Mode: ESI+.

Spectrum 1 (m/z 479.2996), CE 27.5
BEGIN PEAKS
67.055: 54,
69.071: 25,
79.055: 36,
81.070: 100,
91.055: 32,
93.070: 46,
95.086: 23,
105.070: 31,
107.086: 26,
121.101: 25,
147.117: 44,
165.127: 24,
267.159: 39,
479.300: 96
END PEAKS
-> Composition C27H43O7+; not identified further. Estimated probability 0.93.
Annotated peaks: 67.055: C5H7+; 69.071: C5H9+; 79.055: C6H7+; 81.070: C6H9+; 91.055: C7H7+; 93.070: C7H9+; 95.086: C7H11+; 105.070: C8H9+; 107.086: C8H11+; 121.101: C9H13+; 147.117: C11H15+; 165.127: C11H17O+; 267.159: C15H23O4+; 479.300: C27H43O7+ precursor

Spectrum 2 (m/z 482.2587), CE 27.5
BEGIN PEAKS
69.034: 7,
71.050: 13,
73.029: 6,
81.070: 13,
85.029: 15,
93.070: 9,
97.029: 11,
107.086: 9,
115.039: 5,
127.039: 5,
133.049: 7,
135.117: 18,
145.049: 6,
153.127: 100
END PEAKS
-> Ion C21H40NO11+, likely [M+NH4]+ of C21H36O11; structure open. Estimated probability 0.96.
Structure candidates for C21H36O11 [M+NH4]+, most likely first: C=CC1(C)CCC(C(C)(C)OC2OC(COC3OCC(O)(CO)C3O)C(O)C(O)C2O)O1, p=13%; CC1(C)C2CCC(O)(COC3OC(COC4OCC(O)(CO)C4O)C(O)C(O)C3O)C1C2, p=4%; CC1(C)OC2(C)CCC1CC2OC1OC(COC2OCC(O)(CO)C2O)C(O)C(O)C1O, p=4%; Linalool oxide D 3-[apiosyl-(1->6)-glucoside], C=CC1(C)CCC(OC2OC(COC3OCC(O)(CO)C3O)C(O)C(O)C2O)C(C)(C)O1, p=4%; none of these, p=75%
Annotated peaks: 69.034: C4H5O+; 71.050: C4H7O+; 73.029: C3H5O2+; 81.070: C6H9+; 85.029: C4H5O2+; 93.070: C7H9+; 97.029: C5H5O2+; 107.086: C8H11+; 115.039: C5H7O3+; 127.039: C6H7O3+; 133.049: C5H9O4+; 135.117: C10H15+; 145.049: C6H9O4+; 153.127: C10H17O+

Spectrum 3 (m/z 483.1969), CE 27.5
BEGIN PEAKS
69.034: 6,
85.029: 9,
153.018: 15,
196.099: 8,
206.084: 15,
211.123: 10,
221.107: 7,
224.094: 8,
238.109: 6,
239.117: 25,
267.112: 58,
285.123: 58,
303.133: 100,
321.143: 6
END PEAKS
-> Ion C22H31N2O10+, likely [M+H]+ of C22H30N2O10; structure open. Estimated probability 0.92.
Annotated peaks: 69.034: C4H5O+; 85.029: C4H5O2+; 153.018: C7H5O4+; 206.084: C14H10N2+•; 211.123: C14H15N2+; 221.107: C15H13N2+; 239.117: C15H15N2O+; 285.123: C16H17N2O3+; 303.133: C16H19N2O4+

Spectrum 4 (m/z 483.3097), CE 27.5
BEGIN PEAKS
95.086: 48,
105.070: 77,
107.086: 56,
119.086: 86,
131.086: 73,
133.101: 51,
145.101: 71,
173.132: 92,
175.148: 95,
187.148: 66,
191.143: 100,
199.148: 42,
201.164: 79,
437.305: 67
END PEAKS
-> Composition C30H43O5+; not identified further. Likely class: Prenol lipids. Estimated probability 0.99.
Annotated peaks: 95.086: C7H11+; 105.070: C8H9+; 107.086: C8H11+; 119.086: C9H11+; 131.086: C10H11+; 133.101: C10H13+; 145.101: C11H13+; 173.132: C13H17+; 175.148: C13H19+; 187.148: C14H19+; 191.143: C13H19O+; 199.148: C15H19+; 201.164: C15H21+; 437.305: C29H41O3+ (loss of CH2O2)

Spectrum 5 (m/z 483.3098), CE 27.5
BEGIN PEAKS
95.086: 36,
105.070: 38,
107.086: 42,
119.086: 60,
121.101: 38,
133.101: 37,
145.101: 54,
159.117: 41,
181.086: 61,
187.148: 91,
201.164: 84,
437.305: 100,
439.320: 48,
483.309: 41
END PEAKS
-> Composition C30H43O5+; not identified further. Estimated probability 0.99.
Annotated peaks: 95.086: C7H11+; 105.070: C8H9+; 107.086: C8H11+; 119.086: C9H11+; 121.101: C9H13+; 133.101: C10H13+; 145.101: C11H13+; 159.117: C12H15+; 181.086: C10H13O3+; 187.148: C14H19+; 201.164: C15H21+; 437.305: C29H41O3+ (loss of CH2O2); 439.320: C29H43O3+ (loss of CO2); 483.309: C30H43O5+ precursor

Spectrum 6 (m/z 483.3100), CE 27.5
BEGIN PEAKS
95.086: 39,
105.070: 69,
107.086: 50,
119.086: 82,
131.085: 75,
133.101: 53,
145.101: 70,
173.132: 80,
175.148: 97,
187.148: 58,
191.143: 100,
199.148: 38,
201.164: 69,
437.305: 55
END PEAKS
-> Composition C30H43O5+; not identified further. Estimated probability 0.99.
Annotated peaks: 95.086: C7H11+; 105.070: C8H9+; 107.086: C8H11+; 119.086: C9H11+; 131.085: C10H11+; 133.101: C10H13+; 145.101: C11H13+; 173.132: C13H17+; 175.148: C13H19+; 187.148: C14H19+; 191.143: C13H19O+; 199.148: C15H19+; 201.164: C15H21+; 437.305: C29H41O3+ (loss of CH2O2)

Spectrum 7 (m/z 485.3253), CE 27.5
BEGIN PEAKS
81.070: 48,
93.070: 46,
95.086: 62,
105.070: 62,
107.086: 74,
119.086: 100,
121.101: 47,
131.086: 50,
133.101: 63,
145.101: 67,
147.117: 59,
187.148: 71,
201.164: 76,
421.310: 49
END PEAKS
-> Level 3: related to the [M+H-H2O]+ ion of Asiatic Acid, CC1CCC2(C(=O)O)CCC3(C)C(=CCC4C5(C)CC(O)C(O)C(C)(CO)C5CCC43C)C2C1C, with +O -H2 (+13.9793 Da). Ion formula C30H45O5+. Reads as CH2 oxidized to a carbonyl. The formula is firmer than the structure.
Annotated peaks: 81.070: C6H9+; 93.070: C7H9+; 95.086: C7H11+; 105.070: C8H9+; 107.086: C8H11+; 119.086: C9H11+; 121.101: C9H13+; 131.086: C10H11+; 133.101: C10H13+; 145.101: C11H13+; 147.117: C11H15+; 187.148: C14H19+; 201.164: C15H21+; 421.310: C29H41O2+ (loss of CH2O2 + H2O)

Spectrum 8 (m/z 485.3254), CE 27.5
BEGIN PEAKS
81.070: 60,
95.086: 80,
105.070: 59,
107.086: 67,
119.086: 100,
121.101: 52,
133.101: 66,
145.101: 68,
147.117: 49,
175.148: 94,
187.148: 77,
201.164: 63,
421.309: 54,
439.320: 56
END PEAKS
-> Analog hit: Asiatic Acid | CC1CCC2(C(=O)O)CCC3(C)C(=CCC4C5(C)CC(O)C(O)C(C)(CO)C5CCC43C)C2C1C | [M+H-H2O]+ | delta +13.9793 | +O -H2. Ion formula C30H45O5+. Most simply CH2 oxidized to a carbonyl, position undetermined.
Annotated peaks: 81.070: C6H9+; 95.086: C7H11+; 105.070: C8H9+; 107.086: C8H11+; 119.086: C9H11+; 121.101: C9H13+; 133.101: C10H13+; 145.101: C11H13+; 147.117: C11H15+; 175.148: C13H19+; 187.148: C14H19+; 201.164: C15H21+; 421.309: C29H41O2+ (loss of CH2O2 + H2O); 439.320: C29H43O3+ (loss of CH2O2)

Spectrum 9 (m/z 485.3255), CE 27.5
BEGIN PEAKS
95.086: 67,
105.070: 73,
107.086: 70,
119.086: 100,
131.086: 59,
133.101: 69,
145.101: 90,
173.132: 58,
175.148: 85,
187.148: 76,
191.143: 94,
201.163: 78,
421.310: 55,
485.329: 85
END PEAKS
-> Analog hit: Asiatic Acid | CC1CCC2(C(=O)O)CCC3(C)C(=CCC4C5(C)CC(O)C(O)C(C)(CO)C5CCC43C)C2C1C | [M+H-H2O]+ | delta +13.9793 | +O -H2. Ion formula C30H45O5+. Suggests CH2 oxidized to a carbonyl. The formula is firmer than the structure.
Annotated peaks: 95.086: C7H11+; 105.070: C8H9+; 107.086: C8H11+; 119.086: C9H11+; 131.086: C10H11+; 133.101: C10H13+; 145.101: C11H13+; 173.132: C13H17+; 175.148: C13H19+; 187.148: C14H19+; 191.143: C13H19O+; 201.163: C15H21+; 421.310: C29H41O2+ (loss of CH2O2 + H2O); 485.329: C30H45O5+ precursor

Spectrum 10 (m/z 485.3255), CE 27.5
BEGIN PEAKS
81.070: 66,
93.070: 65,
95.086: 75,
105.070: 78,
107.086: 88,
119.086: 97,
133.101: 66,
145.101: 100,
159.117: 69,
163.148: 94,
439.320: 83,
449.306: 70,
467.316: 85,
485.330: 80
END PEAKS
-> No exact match. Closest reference: Asiatic Acid, CC1CCC2(C(=O)O)CCC3(C)C(=CCC4C5(C)CC(O)C(O)C(C)(CO)C5CCC43C)C2C1C ([M+H-H2O]+ 471.3469), shifted by +13.9793 (+O -H2). Ion formula C30H45O5+. Reads as CH2 oxidized to a carbonyl. The formula is firmer than the structure.
Annotated peaks: 81.070: C6H9+; 93.070: C7H9+; 95.086: C7H11+; 105.070: C8H9+; 107.086: C8H11+; 119.086: C9H11+; 133.101: C10H13+; 145.101: C11H13+; 159.117: C12H15+; 163.148: C12H19+; 439.320: C29H43O3+ (loss of CH2O2); 449.306: C30H41O3+ (loss of 2 H2O); 467.316: C30H43O4+ (loss of H2O); 485.330: C30H45O5+ precursor

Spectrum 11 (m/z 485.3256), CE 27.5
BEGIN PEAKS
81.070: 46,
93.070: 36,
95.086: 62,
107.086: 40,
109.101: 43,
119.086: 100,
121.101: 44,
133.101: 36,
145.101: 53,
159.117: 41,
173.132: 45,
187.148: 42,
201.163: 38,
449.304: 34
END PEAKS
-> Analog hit: Asiatic Acid | CC1CCC2(C(=O)O)CCC3(C)C(=CCC4C5(C)CC(O)C(O)C(C)(CO)C5CCC43C)C2C1C | [M+H-H2O]+ | delta +13.9793 | +O -H2. That gives C30H45O5+. Probably CH2 oxidized to a carbonyl; the site is not known. The link is tentative.
Annotated peaks: 81.070: C6H9+; 93.070: C7H9+; 95.086: C7H11+; 107.086: C8H11+; 109.101: C8H13+; 119.086: C9H11+; 121.101: C9H13+; 133.101: C10H13+; 145.101: C11H13+; 159.117: C12H15+; 173.132: C13H17+; 187.148: C14H19+; 201.163: C15H21+; 449.304: C30H41O3+ (loss of 2 H2O)

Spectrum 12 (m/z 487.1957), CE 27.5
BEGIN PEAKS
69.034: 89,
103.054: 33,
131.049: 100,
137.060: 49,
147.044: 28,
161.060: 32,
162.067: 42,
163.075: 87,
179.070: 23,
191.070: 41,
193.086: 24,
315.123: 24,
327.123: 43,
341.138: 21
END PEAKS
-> Composition C26H31O9+; not identified further. Estimated probability 0.93.
Annotated peaks: 69.034: C4H5O+; 103.054: C8H7+; 131.049: C9H7O+; 137.060: C8H9O2+; 147.044: C9H7O2+; 161.060: C10H9O2+; 162.067: C10H10O2+•; 163.075: C10H11O2+; 179.070: C10H11O3+; 191.070: C11H11O3+; 193.086: C11H13O3+; 315.123: C18H19O5+; 327.123: C19H19O5+; 341.138: C20H21O5+

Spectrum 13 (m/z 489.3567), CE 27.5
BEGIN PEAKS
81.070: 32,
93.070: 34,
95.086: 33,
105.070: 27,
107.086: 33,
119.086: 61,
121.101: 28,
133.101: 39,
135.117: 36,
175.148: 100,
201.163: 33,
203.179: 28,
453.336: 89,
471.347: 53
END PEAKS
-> Composition C30H49O5+; not identified further. Estimated probability 0.99.
Annotated peaks: 81.070: C6H9+; 93.070: C7H9+; 95.086: C7H11+; 105.070: C8H9+; 107.086: C8H11+; 119.086: C9H11+; 121.101: C9H13+; 133.101: C10H13+; 135.117: C10H15+; 175.148: C13H19+; 201.163: C15H21+; 203.179: C15H23+; 453.336: C30H45O3+ (loss of 2 H2O); 471.347: C30H47O4+ (loss of H2O)

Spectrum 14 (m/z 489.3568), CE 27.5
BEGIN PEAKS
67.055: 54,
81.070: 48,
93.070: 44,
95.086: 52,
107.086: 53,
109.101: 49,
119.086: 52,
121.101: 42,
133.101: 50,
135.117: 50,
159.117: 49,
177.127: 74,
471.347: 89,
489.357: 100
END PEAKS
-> Composition C30H49O5+; not identified further. Estimated probability 0.96.
Annotated peaks: 67.055: C5H7+; 81.070: C6H9+; 93.070: C7H9+; 95.086: C7H11+; 107.086: C8H11+; 109.101: C8H13+; 119.086: C9H11+; 121.101: C9H13+; 133.101: C10H13+; 135.117: C10H15+; 159.117: C12H15+; 177.127: C12H17O+; 471.347: C30H47O4+ (loss of H2O); 489.357: C30H49O5+ precursor

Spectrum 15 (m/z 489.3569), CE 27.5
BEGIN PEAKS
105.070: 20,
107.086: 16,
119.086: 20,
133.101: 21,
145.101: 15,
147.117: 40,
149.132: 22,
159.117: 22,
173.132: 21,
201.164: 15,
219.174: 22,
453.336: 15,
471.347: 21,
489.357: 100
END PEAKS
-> Composition C30H49O5+; not identified further. Estimated probability 0.99.
Annotated peaks: 105.070: C8H9+; 107.086: C8H11+; 119.086: C9H11+; 133.101: C10H13+; 145.101: C11H13+; 147.117: C11H15+; 149.132: C11H17+; 159.117: C12H15+; 173.132: C13H17+; 201.164: C15H21+; 219.174: C15H23O+; 453.336: C30H45O3+ (loss of 2 H2O); 471.347: C30H47O4+ (loss of H2O); 489.357: C30H49O5+ precursor

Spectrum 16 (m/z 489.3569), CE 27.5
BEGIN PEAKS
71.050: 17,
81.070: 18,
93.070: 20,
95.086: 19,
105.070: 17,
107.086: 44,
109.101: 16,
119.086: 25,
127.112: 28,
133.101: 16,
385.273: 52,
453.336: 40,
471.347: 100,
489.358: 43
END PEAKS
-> Composition C30H49O5+; not identified further. Estimated probability 0.99.
Annotated peaks: 71.050: C4H7O+; 81.070: C6H9+; 93.070: C7H9+; 95.086: C7H11+; 105.070: C8H9+; 107.086: C8H11+; 109.101: C8H13+; 119.086: C9H11+; 127.112: C8H15O+; 133.101: C10H13+; 385.273: C25H37O3+; 453.336: C30H45O3+ (loss of 2 H2O); 471.347: C30H47O4+ (loss of H2O); 489.358: C30H49O5+ precursor

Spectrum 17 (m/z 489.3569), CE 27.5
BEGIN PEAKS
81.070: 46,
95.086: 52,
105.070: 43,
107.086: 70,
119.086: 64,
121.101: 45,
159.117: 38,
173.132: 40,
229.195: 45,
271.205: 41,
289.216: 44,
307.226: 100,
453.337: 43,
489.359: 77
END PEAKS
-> Composition C30H49O5+; not identified further. Estimated probability 1.00.
Annotated peaks: 81.070: C6H9+; 95.086: C7H11+; 105.070: C8H9+; 107.086: C8H11+; 119.086: C9H11+; 121.101: C9H13+; 159.117: C12H15+; 173.132: C13H17+; 229.195: C17H25+; 271.205: C19H27O+; 289.216: C19H29O2+; 307.226: C19H31O3+; 453.337: C30H45O3+ (loss of 2 H2O); 489.359: C30H49O5+ precursor

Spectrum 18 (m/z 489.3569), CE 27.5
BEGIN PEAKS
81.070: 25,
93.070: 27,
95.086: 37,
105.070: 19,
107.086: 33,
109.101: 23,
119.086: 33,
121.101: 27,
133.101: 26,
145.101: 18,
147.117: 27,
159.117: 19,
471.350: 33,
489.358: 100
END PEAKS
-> Composition C30H49O5+; not identified further. Estimated probability 1.00.
Annotated peaks: 81.070: C6H9+; 93.070: C7H9+; 95.086: C7H11+; 105.070: C8H9+; 107.086: C8H11+; 109.101: C8H13+; 119.086: C9H11+; 121.101: C9H13+; 133.101: C10H13+; 145.101: C11H13+; 147.117: C11H15+; 159.117: C12H15+; 489.358: C30H49O5+ precursor

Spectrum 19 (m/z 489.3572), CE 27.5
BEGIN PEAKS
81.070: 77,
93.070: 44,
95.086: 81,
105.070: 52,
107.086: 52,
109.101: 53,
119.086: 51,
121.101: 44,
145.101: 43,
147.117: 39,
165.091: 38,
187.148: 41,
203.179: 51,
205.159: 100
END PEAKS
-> Composition C30H49O5+; not identified further. Estimated probability 1.00.
Annotated peaks: 81.070: C6H9+; 93.070: C7H9+; 95.086: C7H11+; 105.070: C8H9+; 107.086: C8H11+; 109.101: C8H13+; 119.086: C9H11+; 121.101: C9H13+; 145.101: C11H13+; 147.117: C11H15+; 165.091: C10H13O2+; 187.148: C14H19+; 203.179: C15H23+; 205.159: C14H21O+

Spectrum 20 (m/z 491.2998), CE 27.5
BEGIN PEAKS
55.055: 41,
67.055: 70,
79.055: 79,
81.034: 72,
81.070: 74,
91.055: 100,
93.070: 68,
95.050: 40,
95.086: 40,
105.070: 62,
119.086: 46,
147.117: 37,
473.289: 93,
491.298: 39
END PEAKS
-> Composition C28H43O7+; not identified further. Estimated probability 0.93.
Annotated peaks: 55.055: C4H7+; 67.055: C5H7+; 79.055: C6H7+; 81.034: C5H5O+; 81.070: C6H9+; 91.055: C7H7+; 93.070: C7H9+; 95.050: C6H7O+; 95.086: C7H11+; 105.070: C8H9+; 119.086: C9H11+; 147.117: C11H15+; 473.289: C28H41O6+ (loss of H2O); 491.298: C28H43O7+ precursor

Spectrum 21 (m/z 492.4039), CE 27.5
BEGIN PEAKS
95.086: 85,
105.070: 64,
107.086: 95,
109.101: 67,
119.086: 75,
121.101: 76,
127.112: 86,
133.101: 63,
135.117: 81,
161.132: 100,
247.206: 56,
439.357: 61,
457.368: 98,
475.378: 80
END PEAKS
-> Ion C30H54NO4+, likely [M+NH4]+ of C30H50O4; structure open. Estimated probability 0.94.
Annotated peaks: 95.086: C7H11+; 105.070: C8H9+; 107.086: C8H11+; 109.101: C8H13+; 119.086: C9H11+; 121.101: C9H13+; 127.112: C8H15O+; 133.101: C10H13+; 135.117: C10H15+; 161.132: C12H17+; 247.206: C17H27O+; 439.357: C30H47O2+ (loss of 2 H2O + NH3); 457.368: C30H49O3+ (loss of H2O + NH3); 475.378: C30H51O4+ (loss of NH3)

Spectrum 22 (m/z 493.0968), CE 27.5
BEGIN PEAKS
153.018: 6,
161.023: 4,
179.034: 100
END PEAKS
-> Composition C22H21O13+; not identified further. Estimated probability 0.99.
Annotated peaks: 153.018: C7H5O4+; 161.023: C9H5O3+; 179.034: C9H7O4+

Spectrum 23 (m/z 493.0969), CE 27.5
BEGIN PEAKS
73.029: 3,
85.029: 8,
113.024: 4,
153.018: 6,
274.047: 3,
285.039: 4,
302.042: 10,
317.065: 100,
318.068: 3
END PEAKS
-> Ion C22H21O13+, likely [M+H]+ of C22H20O13; structure open. Estimated probability 0.98.
Annotated peaks: 85.029: C4H5O2+; 113.024: C5H5O3+; 153.018: C7H5O4+; 302.042: C15H10O7+•; 317.065: C16H13O7+

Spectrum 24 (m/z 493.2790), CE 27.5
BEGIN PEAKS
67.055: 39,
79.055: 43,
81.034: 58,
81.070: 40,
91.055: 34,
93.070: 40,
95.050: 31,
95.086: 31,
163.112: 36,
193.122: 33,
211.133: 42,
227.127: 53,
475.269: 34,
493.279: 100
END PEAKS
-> Ion formula probably C27H41O8+. Estimated probability 0.81.
Annotated peaks: 67.055: C5H7+; 79.055: C6H7+; 81.034: C5H5O+; 81.070: C6H9+; 91.055: C7H7+; 93.070: C7H9+; 95.050: C6H7O+; 95.086: C7H11+; 163.112: C11H15O+; 193.122: C12H17O2+; 211.133: C12H19O3+; 227.127: C12H19O4+; 475.269: C27H39O7+ (loss of H2O); 493.279: C27H41O8+ precursor

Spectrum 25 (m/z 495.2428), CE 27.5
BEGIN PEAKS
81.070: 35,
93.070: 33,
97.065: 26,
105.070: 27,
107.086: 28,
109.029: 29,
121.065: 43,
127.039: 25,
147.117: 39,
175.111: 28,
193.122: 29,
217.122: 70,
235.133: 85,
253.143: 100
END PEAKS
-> Ion C22H39O12+, likely [M+H]+ of C22H38O12; structure open. Estimated probability 0.82.
Annotated peaks: 81.070: C6H9+; 93.070: C7H9+; 97.065: C6H9O+; 105.070: C8H9+; 107.086: C8H11+; 109.029: C6H5O2+; 121.065: C8H9O+; 127.039: C6H7O3+; 147.117: C11H15+; 175.111: C12H15O+; 193.122: C12H17O2+; 217.122: C14H17O2+; 235.133: C14H19O3+; 253.143: C14H21O4+

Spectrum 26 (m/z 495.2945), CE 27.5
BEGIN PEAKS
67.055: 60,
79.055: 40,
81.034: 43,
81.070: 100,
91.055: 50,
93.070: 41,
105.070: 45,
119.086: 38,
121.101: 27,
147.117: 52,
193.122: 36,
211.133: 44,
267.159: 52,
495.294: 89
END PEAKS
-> Composition C27H43O8+; not identified further. Estimated probability 0.95.
Annotated peaks: 67.055: C5H7+; 79.055: C6H7+; 81.034: C5H5O+; 81.070: C6H9+; 91.055: C7H7+; 93.070: C7H9+; 105.070: C8H9+; 119.086: C9H11+; 121.101: C9H13+; 147.117: C11H15+; 193.122: C12H17O2+; 211.133: C12H19O3+; 267.159: C15H23O4+; 495.294: C27H43O8+ precursor

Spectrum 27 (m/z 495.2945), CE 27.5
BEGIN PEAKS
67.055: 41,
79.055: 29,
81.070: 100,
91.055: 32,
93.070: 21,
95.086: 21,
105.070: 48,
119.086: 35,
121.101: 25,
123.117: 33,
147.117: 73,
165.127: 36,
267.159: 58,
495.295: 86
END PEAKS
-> Composition C27H43O8+; not identified further. Estimated probability 0.95.
Annotated peaks: 67.055: C5H7+; 79.055: C6H7+; 81.070: C6H9+; 91.055: C7H7+; 93.070: C7H9+; 95.086: C7H11+; 105.070: C8H9+; 119.086: C9H11+; 121.101: C9H13+; 123.117: C9H15+; 147.117: C11H15+; 165.127: C11H17O+; 267.159: C15H23O4+; 495.295: C27H43O8+ precursor

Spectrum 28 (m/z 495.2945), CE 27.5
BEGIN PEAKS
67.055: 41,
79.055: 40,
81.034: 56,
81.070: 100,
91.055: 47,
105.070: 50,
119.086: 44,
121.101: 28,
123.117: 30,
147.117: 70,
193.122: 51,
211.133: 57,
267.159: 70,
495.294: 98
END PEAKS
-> Composition C27H43O8+; not identified further. Estimated probability 0.95.
Annotated peaks: 67.055: C5H7+; 79.055: C6H7+; 81.034: C5H5O+; 81.070: C6H9+; 91.055: C7H7+; 105.070: C8H9+; 119.086: C9H11+; 121.101: C9H13+; 123.117: C9H15+; 147.117: C11H15+; 193.122: C12H17O2+; 211.133: C12H19O3+; 267.159: C15H23O4+; 495.294: C27H43O8+ precursor

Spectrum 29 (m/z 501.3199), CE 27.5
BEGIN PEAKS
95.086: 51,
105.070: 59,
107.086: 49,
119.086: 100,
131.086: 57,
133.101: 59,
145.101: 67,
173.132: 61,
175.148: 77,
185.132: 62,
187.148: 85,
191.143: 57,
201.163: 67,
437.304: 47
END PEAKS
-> Level 3: related to the [M+H]+ ion of ilexgeninA, CC1CCC2(C(=O)O)CCC3(C)C(=CCC4C5(C)CCC(O)C(C)(C(=O)O)C5CCC43C)C2C1(C)O, with -H2 (-2.0157 Da). Formula C30H44O6, [M+H]+. Treat the relationship as a lead only.
Annotated peaks: 95.086: C7H11+; 105.070: C8H9+; 107.086: C8H11+; 119.086: C9H11+; 131.086: C10H11+; 133.101: C10H13+; 145.101: C11H13+; 173.132: C13H17+; 175.148: C13H19+; 185.132: C14H17+; 187.148: C14H19+; 191.143: C13H19O+; 201.163: C15H21+; 437.304: C29H41O3+ (loss of CH2O2 + H2O)

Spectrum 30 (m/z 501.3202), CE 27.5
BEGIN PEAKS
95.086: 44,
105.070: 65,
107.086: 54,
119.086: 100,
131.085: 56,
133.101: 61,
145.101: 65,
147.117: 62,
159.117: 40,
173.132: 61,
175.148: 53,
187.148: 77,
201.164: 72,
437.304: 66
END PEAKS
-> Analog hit: ilexgeninA | CC1CCC2(C(=O)O)CCC3(C)C(=CCC4C5(C)CCC(O)C(C)(C(=O)O)C5CCC43C)C2C1(C)O | [M+H]+ | delta -2.0157 | -H2. Likely C30H44O6, observed as [M+H]+. The scaffold is a hypothesis.
Annotated peaks: 95.086: C7H11+; 105.070: C8H9+; 107.086: C8H11+; 119.086: C9H11+; 131.085: C10H11+; 133.101: C10H13+; 145.101: C11H13+; 147.117: C11H15+; 159.117: C12H15+; 173.132: C13H17+; 175.148: C13H19+; 187.148: C14H19+; 201.164: C15H21+; 437.304: C29H41O3+ (loss of CH2O2 + H2O)

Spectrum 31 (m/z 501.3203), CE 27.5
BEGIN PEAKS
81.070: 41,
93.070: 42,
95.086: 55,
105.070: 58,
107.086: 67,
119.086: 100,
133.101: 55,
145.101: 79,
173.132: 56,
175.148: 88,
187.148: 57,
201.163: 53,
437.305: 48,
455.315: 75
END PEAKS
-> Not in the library, but it fragments like ilexgeninA (CC1CCC2(C(=O)O)CCC3(C)C(=CCC4C5(C)CCC(O)C(C)(C(=O)O)C5CCC43C)C2C1(C)O) offset by -2.0157 = -H2. Formula C30H44O6, [M+H]+. Reads as two fewer hydrogens (one more ring or double bond). The formula is firmer than the structure.
Annotated peaks: 81.070: C6H9+; 93.070: C7H9+; 95.086: C7H11+; 105.070: C8H9+; 107.086: C8H11+; 119.086: C9H11+; 133.101: C10H13+; 145.101: C11H13+; 173.132: C13H17+; 175.148: C13H19+; 187.148: C14H19+; 201.163: C15H21+; 437.305: C29H41O3+ (loss of CH2O2 + H2O)

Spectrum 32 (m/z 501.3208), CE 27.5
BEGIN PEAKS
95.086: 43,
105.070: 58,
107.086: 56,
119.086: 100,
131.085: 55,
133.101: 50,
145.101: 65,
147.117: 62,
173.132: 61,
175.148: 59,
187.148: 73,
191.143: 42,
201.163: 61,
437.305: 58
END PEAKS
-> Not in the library, but it fragments like ilexgeninA (CC1CCC2(C(=O)O)CCC3(C)C(=CCC4C5(C)CCC(O)C(C)(C(=O)O)C5CCC43C)C2C1(C)O) offset by -2.0157 = -H2. So [M+H]+ of C30H44O6. The scaffold is a hypothesis.
Annotated peaks: 95.086: C7H11+; 105.070: C8H9+; 107.086: C8H11+; 119.086: C9H11+; 131.085: C10H11+; 133.101: C10H13+; 145.101: C11H13+; 147.117: C11H15+; 173.132: C13H17+; 175.148: C13H19+; 187.148: C14H19+; 191.143: C13H19O+; 201.163: C15H21+; 437.305: C29H41O3+ (loss of CH2O2 + H2O)

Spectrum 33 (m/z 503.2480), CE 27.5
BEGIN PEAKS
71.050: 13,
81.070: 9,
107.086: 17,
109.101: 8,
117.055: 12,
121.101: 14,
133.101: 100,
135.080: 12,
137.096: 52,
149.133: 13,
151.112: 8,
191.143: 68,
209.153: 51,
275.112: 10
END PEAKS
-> Composition C24H39O11+; not identified further. Likely class: Fatty Acyls. Estimated probability 1.00.
Annotated peaks: 71.050: C4H7O+; 81.070: C6H9+; 107.086: C8H11+; 109.101: C8H13+; 117.055: C5H9O3+; 121.101: C9H13+; 133.101: C10H13+; 135.080: C9H11O+; 137.096: C9H13O+; 149.133: C11H17+; 151.112: C10H15O+; 191.143: C13H19O+; 209.153: C13H21O2+

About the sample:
Species named by the depositors: Quercus aliena var. acutiserrata
MS platform: Q Exactive
Dataset: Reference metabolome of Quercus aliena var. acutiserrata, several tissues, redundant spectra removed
